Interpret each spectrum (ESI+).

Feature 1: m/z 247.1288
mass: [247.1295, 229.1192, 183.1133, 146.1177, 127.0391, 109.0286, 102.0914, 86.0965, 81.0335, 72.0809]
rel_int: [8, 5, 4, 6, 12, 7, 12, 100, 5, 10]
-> Ion C10H19N2O5+, likely [M+H]+ of C10H18N2O5; structure open. Class: Carboxylic acids and derivatives. Estimated probability 0.97. Retention time: 0.4 min.
Candidates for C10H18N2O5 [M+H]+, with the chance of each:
- Ile-Asp, CCC(C)C(N)C(=O)NC(CC(=O)O)C(=O)O (0.10)
- Leu-Asp, CC(C)CC(N)C(=O)NC(CC(=O)O)C(=O)O (0.09)
- not listed (0.81)
Annotated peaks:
- 247.1295 C10H19N2O5+ precursor
- 229.1192 C10H17N2O4+ (loss of H2O)
- 183.1133 C9H15N2O2+ (loss of CH2O2 + H2O)
- 146.1177 C7H16NO2+
- 127.0391 C6H7O3+
- 109.0286 C6H5O2+
- 102.0914 C5H12NO+
- 86.0965 C5H12N+
- 81.0335 C5H5O+
- 72.0809 C4H10N+

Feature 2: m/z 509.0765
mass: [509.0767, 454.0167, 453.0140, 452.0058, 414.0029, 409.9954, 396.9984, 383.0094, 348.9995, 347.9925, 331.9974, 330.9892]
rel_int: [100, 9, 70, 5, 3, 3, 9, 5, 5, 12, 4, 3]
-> Unassigned. Retention time: 4.5 min.

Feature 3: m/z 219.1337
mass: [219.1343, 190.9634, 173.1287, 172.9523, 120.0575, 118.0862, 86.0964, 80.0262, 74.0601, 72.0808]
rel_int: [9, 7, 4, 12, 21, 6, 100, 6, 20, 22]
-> Ion C9H19N2O4+, likely [M+H]+ of C9H18N2O4; structure open. Class: Carboxylic acids and derivatives. Estimated probability 0.96. Retention time: 0.4 min.
Candidates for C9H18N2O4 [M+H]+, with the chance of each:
- Leu-Ser, CC(C)CC(N)C(=O)NC(CO)C(=O)O (0.14)
- isoleucylserine, CCC(C)C(N)C(=O)NC(CO)C(=O)O (0.07)
- not listed (0.79)
Annotated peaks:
- 219.1343 C9H19N2O4+ precursor
- 173.1287 C8H17N2O2+ (loss of CH2O2)
- 120.0575 C8H8O+•
- 118.0862 C5H12NO2+
- 86.0964 C5H12N+
- 74.0601 C3H8NO+
- 72.0808 C4H10N+

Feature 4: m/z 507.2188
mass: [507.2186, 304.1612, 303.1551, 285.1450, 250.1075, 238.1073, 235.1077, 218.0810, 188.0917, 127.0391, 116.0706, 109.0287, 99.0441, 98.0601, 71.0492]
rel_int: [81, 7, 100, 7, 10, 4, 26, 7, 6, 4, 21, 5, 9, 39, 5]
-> Ion C21H35N2O12+, likely [M+H]+ of C21H34N2O12; structure open. Estimated probability 0.98. Retention time: 0.5 min.
Candidates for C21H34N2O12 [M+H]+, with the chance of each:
- COC1=C(NC(CCC(N)=O)COC2OC(COC(C)=O)C(O)C(O)C2O)CC(O)(CO)CC1=O (in silico) (0.13)
- not listed (0.87)
Annotated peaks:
- 507.2186 C21H35N2O12+ precursor
- 303.1551 C13H23N2O6+
- 285.1450 C13H21N2O5+
- 250.1075 C13H16NO4+
- 238.1073 C12H16NO4+
- 235.1077 C12H15N2O3+
- 218.0810 C12H12NO3+
- 188.0917 C8H14NO4+
- 127.0391 C6H7O3+
- 116.0706 C5H10NO2+
- 109.0287 C6H5O2+
- 99.0441 C5H7O2+
- 98.0601 C5H8NO+
- 71.0492 C4H7O+

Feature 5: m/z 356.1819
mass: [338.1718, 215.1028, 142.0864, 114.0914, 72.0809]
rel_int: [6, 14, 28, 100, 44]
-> Composition C16H26N3O6+; not identified further. Estimated probability 0.95. Retention time: 2.7 min.
Annotated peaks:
- 338.1718 C16H24N3O5+ (loss of H2O)
- 215.1028 C9H15N2O4+
- 142.0864 C7H12NO2+
- 114.0914 C6H12NO+
- 72.0809 C4H10N+

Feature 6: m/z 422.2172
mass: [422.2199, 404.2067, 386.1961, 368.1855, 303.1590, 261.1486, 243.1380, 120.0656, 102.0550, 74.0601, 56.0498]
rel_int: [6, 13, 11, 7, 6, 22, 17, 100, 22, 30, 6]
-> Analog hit: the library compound | CCCCCCCC(=O)NC(CCO)C(=O)O | [M+H]+ | delta +176.0473 | +C10H8O3. 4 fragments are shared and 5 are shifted. That gives C22H31NO7 ([M+H]+). Treat the relationship as a lead only. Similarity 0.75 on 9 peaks. Retention time: 5.0 min.
Annotated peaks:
- 422.2199 C22H32NO7+ precursor
- 404.2067 C22H30NO6+ (loss of H2O)
- 386.1961 C22H28NO5+ (loss of 2 H2O)
- 303.1590 C18H23O4+
- 120.0656 C4H10NO3+
- 102.0550 C4H8NO2+
- 74.0601 C3H8NO+
- 56.0498 C3H6N+

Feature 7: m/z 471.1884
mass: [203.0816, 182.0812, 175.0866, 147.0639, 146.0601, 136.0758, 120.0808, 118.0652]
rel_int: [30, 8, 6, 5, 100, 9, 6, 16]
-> Ion C23H27N4O7+, likely [M+H]+ of C23H26N4O7; structure open. Class: Polypeptides. Estimated probability 0.96. Retention time: 2.6 min.
Annotated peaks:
- 203.0816 C11H11N2O2+
- 182.0812 C9H12NO3+
- 175.0866 C10H11N2O+
- 146.0601 C9H8NO+
- 136.0758 C8H10NO+
- 120.0808 C8H10N+
- 118.0652 C8H8N+

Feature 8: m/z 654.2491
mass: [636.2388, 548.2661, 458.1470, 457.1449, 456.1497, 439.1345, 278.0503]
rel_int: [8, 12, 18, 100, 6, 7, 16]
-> C32H38FN5O7P+ fits the precursor and fragments; [M+H]+ of C32H37FN5O7P. Structure not assigned. Retention time: 4.1 min.
Annotated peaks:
- 636.2388 C32H36FN5O6P+ (loss of H2O)
- 548.2661 C30H35FN5O4+
- 278.0503 C14H12FO3P+•

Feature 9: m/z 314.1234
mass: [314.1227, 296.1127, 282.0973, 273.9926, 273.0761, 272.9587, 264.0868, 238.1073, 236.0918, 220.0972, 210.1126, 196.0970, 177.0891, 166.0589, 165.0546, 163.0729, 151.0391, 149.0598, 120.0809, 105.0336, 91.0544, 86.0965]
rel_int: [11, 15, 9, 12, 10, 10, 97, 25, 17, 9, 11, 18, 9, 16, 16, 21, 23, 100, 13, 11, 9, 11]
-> Ion formula probably C14H20NO7+. Estimated probability 0.84. Retention time: 3.3 min.
Annotated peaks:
- 314.1227 C14H20NO7+ precursor
- 296.1127 C14H18NO6+ (loss of H2O)
- 282.0973 C13H16NO6+ (loss of CH4O)
- 264.0868 C13H14NO5+ (loss of CH6O2)
- 238.1073 C12H16NO4+ (loss of C2H4O3)
- 236.0918 C12H14NO4+ (loss of C2H6O3)
- 220.0972 C12H14NO3+ (loss of C2H6O4)
- 210.1126 C11H16NO3+
- 196.0970 C10H14NO3+
- 165.0546 C9H9O3+
- 151.0391 C8H7O3+
- 149.0598 C9H9O2+
- 120.0809 C8H10N+
- 105.0336 C7H5O+
- 91.0544 C7H7+
- 86.0965 C5H12N+

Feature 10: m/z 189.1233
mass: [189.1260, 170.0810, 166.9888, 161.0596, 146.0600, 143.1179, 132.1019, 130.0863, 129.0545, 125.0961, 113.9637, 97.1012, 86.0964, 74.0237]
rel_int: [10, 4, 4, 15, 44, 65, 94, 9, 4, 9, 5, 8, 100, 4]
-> Tentative: Gly-Leu (C8H16N2O3, [M+H]+), CC(C)CC(NC(=O)CN)C(=O)O, or a close isomer. The spectrum does not separate it from Gly-Ile (CCC(C)C(NC(=O)CN)C(=O)O). Belongs to Organic acids and derivatives > Carboxylic acids and derivatives. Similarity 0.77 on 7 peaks. Retention time: 0.7 min.
Annotated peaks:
- 143.1179 C7H15N2O+ (loss of CH2O2)
- 132.1019 C6H14NO2+ (loss of C2H3NO)
- 86.0964 C5H12N+

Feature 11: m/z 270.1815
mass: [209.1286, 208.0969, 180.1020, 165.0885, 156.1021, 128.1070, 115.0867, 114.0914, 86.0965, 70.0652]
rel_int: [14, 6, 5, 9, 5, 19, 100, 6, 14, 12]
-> Ion C13H24N3O3+, likely [M+H]+ of C13H23N3O3; structure open. Class: Carboxylic acids and derivatives. Estimated probability 0.74. Retention time: 2.7 min.
Annotated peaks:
- 209.1286 C11H17N2O2+ (loss of C2H7NO)
- 180.1020 C10H14NO2+ (loss of C3H10N2O)
- 156.1021 C8H14NO2+
- 128.1070 C7H14NO+
- 115.0867 C5H11N2O+
- 114.0914 C6H12NO+
- 86.0965 C5H12N+
- 70.0652 C4H8N+

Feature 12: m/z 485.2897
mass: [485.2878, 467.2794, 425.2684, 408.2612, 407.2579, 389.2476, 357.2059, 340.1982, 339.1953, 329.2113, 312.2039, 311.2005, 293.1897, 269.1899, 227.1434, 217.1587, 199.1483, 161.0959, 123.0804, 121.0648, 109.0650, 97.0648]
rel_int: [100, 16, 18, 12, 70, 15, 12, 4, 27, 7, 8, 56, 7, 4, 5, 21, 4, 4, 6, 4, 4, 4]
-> Ion formula probably C29H41O6+. Estimated probability 0.77. Retention time: 4.9 min.
Annotated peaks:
- 485.2878 C29H41O6+ precursor
- 467.2794 C29H39O5+ (loss of H2O)
- 425.2684 C27H37O4+ (loss of C2H4O2)
- 407.2579 C27H35O3+ (loss of C2H6O3)
- 389.2476 C27H33O2+ (loss of C2H8O4)
- 357.2059 C22H29O4+
- 339.1953 C22H27O3+
- 329.2113 C21H29O3+
- 311.2005 C21H27O2+
- 293.1897 C21H25O+
- 269.1899 C19H25O+
- 227.1434 C16H19O+
- 217.1587 C15H21O+
- 199.1483 C15H19+
- 161.0959 C11H13O+
- 123.0804 C8H11O+
- 121.0648 C8H9O+
- 109.0650 C7H9O+
- 97.0648 C6H9O+

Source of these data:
Organism or sample type: Alternaria
Instrument: Q Exactive
Study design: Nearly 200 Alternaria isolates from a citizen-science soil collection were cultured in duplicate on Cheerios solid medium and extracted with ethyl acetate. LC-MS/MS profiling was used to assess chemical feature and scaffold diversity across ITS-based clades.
Sample: material: fungal culture extract; time: 3 weeks; extract: ethyl acetate; method: C18 reverse phase, positive ESI, Q Exactive
Title: Chemical and Genetic Fungal Diversity
